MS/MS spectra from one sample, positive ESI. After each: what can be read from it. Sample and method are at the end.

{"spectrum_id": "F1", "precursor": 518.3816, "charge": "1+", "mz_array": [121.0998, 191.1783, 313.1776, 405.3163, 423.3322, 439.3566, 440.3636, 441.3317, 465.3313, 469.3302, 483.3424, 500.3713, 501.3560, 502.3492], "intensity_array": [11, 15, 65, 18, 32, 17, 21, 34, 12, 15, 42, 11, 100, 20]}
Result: Composition C31H52NO5+; not identified further. Estimated probability 0.98. RT 529 s.
Peak formulas, by exact mass: 423.3322 C25H45NO4+• | 440.3636 C30H48O2+• | 441.3317 C29H45O3+ (loss of C2H7NO2) | 465.3313 C31H45O3+ (loss of 2 H2O + NH3) | 469.3302 C30H45O4+ (loss of CH7NO) | 483.3424 C31H47O4+ (loss of H2O + NH3) | 500.3713 C31H50NO4+ (loss of H2O) | 501.3560 C31H49O5+ (loss of NH3) | 502.3492 C30H48NO5+ (loss of CH4)

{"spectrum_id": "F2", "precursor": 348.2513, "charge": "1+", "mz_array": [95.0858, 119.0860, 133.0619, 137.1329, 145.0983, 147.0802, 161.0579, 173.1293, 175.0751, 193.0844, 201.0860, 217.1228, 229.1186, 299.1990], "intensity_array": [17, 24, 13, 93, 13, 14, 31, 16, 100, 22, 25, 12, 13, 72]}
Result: Likely formula C21H30O3 ([M+NH4]+, ion C21H34NO3+). Estimated probability 0.99. RT 569 s.
Peak formulas, by exact mass: 95.0858 C7H11+ | 147.0802 C10H11O+ | 161.0579 C10H9O2+ | 175.0751 C11H11O2+ | 193.0844 C11H13O3+ | 299.1990 C20H27O2+ (loss of CH7NO)

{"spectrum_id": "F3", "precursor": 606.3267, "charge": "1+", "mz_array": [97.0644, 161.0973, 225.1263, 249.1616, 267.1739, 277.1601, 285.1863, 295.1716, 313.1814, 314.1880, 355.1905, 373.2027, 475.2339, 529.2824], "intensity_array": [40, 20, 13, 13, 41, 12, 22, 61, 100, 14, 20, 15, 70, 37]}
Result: Composition C32H48NO10+; not identified further. Class: Prenol lipids. Estimated probability 0.93. RT 516 s.
Peak formulas, by exact mass: 97.0644 C6H9O+ | 225.1263 C16H17O+ | 249.1616 C19H21+ | 313.1814 C23H23N+• | 314.1880 C23H24N+ | 373.2027 C15H33O10+ | 475.2339 C29H33NO5+• | 529.2824 C26H43NO10+•

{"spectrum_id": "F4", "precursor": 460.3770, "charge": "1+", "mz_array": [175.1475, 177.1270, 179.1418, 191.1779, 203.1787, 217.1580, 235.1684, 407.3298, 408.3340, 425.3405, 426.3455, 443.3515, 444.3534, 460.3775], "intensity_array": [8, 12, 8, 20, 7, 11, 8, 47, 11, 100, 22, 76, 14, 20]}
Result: Likely formula C29H46O3 ([M+NH4]+, ion C29H50NO3+). Estimated probability 0.96. RT 555 s.
Peak formulas, by exact mass: 175.1475 C13H19+ | 177.1270 C12H17O+ | 179.1418 C12H19O+ | 203.1787 C15H23+ | 217.1580 C15H21O+ | 235.1684 C15H23O2+ | 407.3298 C29H43O+ (loss of 2 H2O + NH3) | 425.3405 C29H45O2+ (loss of H2O + NH3) | 460.3775 C29H50NO3+ precursor

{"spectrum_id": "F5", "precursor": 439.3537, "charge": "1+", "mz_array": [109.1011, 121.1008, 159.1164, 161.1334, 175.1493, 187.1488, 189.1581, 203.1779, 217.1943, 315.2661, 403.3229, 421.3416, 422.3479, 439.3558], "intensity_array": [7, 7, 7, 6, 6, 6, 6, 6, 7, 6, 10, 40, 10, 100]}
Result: Composition C30H47O2+; not identified further. Estimated probability 0.99. RT 575 s.
Peak formulas, by exact mass: 109.1011 C8H13+ | 159.1164 C12H15+ | 203.1779 C15H23+ | 217.1943 C16H25+ | 315.2661 C22H35O+ | 421.3416 C30H45O+ (loss of H2O) | 439.3558 C30H47O2+ precursor

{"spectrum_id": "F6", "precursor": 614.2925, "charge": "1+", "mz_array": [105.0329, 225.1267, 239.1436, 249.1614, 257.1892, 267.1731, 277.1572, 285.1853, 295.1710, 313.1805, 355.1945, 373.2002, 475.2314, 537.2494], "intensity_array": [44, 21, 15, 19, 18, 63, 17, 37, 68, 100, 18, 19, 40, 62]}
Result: Composition C33H44NO10+; not identified further. Estimated probability 0.92. RT 517 s.
Peak formulas, by exact mass: 105.0329 C7H5O+ | 225.1267 C16H17O+ | 249.1614 C19H21+ | 257.1892 C18H25O+ | 267.1731 C19H23O+ | 277.1572 C20H21O+ | 313.1805 C23H23N+• | 355.1945 C15H31O9+ | 373.2002 C22H29O5+

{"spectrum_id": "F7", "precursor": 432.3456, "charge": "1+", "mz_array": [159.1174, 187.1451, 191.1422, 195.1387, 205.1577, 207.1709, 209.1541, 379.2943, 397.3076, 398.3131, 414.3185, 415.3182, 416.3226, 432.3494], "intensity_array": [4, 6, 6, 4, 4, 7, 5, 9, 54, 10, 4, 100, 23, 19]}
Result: Composition C27H46NO3+; not identified further. This ion alone may not settle the call. Estimated probability 0.92. RT 534 s.
Peak formulas, by exact mass: 191.1422 C13H19O+ | 205.1577 C14H21O+ | 397.3076 C27H41O2+ (loss of H2O + NH3) | 415.3182 C27H43O3+ (loss of NH3) | 432.3494 C27H46NO3+ precursor

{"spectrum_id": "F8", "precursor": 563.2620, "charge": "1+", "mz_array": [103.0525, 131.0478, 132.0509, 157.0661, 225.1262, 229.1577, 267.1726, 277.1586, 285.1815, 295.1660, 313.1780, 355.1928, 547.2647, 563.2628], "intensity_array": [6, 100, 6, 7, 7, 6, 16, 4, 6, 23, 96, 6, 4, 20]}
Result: Composition C33H39O8+; not identified further. Estimated probability 0.94. RT 540 s.
Peak formulas, by exact mass: 131.0478 C9H7O+ | 225.1262 C16H17O+ | 229.1577 C16H21O+ | 267.1726 C19H23O+ | 295.1660 C20H23O2+ | 313.1780 C20H25O3+ | 563.2628 C33H39O8+ precursor

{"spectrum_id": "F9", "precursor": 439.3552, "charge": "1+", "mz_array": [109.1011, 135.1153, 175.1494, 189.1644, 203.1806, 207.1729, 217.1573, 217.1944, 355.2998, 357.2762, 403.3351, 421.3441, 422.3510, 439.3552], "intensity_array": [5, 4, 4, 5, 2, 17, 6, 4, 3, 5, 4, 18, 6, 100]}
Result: Composition C30H47O2+; not identified further. Estimated probability 1.00. RT 511 s.
Peak formulas, by exact mass: 109.1011 C8H13+ | 135.1153 C10H15+ | 207.1729 C14H23O+ | 217.1573 C15H21O+ | 217.1944 C16H25+ | 357.2762 C24H37O2+ (loss of C6H10) | 403.3351 C30H43+ (loss of 2 H2O) | 421.3441 C30H45O+ (loss of H2O) | 422.3510 C30H46O+• | 439.3552 C30H47O2+ precursor

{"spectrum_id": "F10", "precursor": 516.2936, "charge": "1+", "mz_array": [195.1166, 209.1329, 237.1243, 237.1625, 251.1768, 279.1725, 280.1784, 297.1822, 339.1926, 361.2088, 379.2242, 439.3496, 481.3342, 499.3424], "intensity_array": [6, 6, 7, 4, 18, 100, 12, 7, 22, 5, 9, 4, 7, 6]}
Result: Likely formula C29H38O7 ([M+NH4]+, ion C29H42NO7+). Class: Prenol lipids. Estimated probability 0.95. RT 533 s.
Peak formulas, by exact mass: 251.1768 C19H23+ | 279.1725 C20H23O+ | 297.1822 C20H25O2+ | 339.1926 C22H27O3+ | 379.2242 C25H31O3+

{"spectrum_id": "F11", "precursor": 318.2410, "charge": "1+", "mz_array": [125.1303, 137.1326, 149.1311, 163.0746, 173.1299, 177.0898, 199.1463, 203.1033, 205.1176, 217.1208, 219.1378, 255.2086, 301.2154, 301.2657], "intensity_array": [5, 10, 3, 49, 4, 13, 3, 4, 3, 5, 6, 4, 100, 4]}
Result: Composition C20H32NO2+; not identified further. Estimated probability 1.00. RT 546 s.
Peak formulas, by exact mass: 163.0746 C10H11O2+ | 177.0898 C11H13O2+ | 217.1208 C14H17O2+ | 255.2086 C19H27+ (loss of CH5NO2) | 301.2154 C20H29O2+ (loss of NH3)

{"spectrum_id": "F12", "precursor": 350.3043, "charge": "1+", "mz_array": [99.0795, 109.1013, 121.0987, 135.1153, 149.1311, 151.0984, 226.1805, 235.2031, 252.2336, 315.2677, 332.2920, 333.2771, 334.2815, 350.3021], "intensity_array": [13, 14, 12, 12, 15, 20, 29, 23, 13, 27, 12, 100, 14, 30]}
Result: Composition C22H40NO2+; not identified further. Estimated probability 0.97. RT 510 s.
Peak formulas, by exact mass: 99.0795 C6H11O+ | 109.1013 C8H13+ | 135.1153 C10H15+ | 151.0984 C9H13NO+• | 235.2031 C16H27O+ | 332.2920 C22H38NO+ (loss of H2O) | 333.2771 C22H37O2+ (loss of NH3) | 350.3021 C22H40NO2+ precursor

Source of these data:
Species: Euphorbia abdelkuri
MS platform: maXis
Preparation in this study: Frozen whole plants ground, extracted with ethyl acetate then acetonitrile under sonication, redissolved at 10 mg/ml in methanol/acetonitrile 3:7 with ammonium formate; qTOF maXis II, ESI positive, reverse phase C18.
Setting: botanical garden greenhouse
Extract: ethyl acetate then acetonitrile
Method: LC-MS/MS reverse phase C18, ESI positive, qTOF maXis II
Material: whole plant, pooled specimens
Project: Metabolomic profiles of 43 Euphorbia species
Accession: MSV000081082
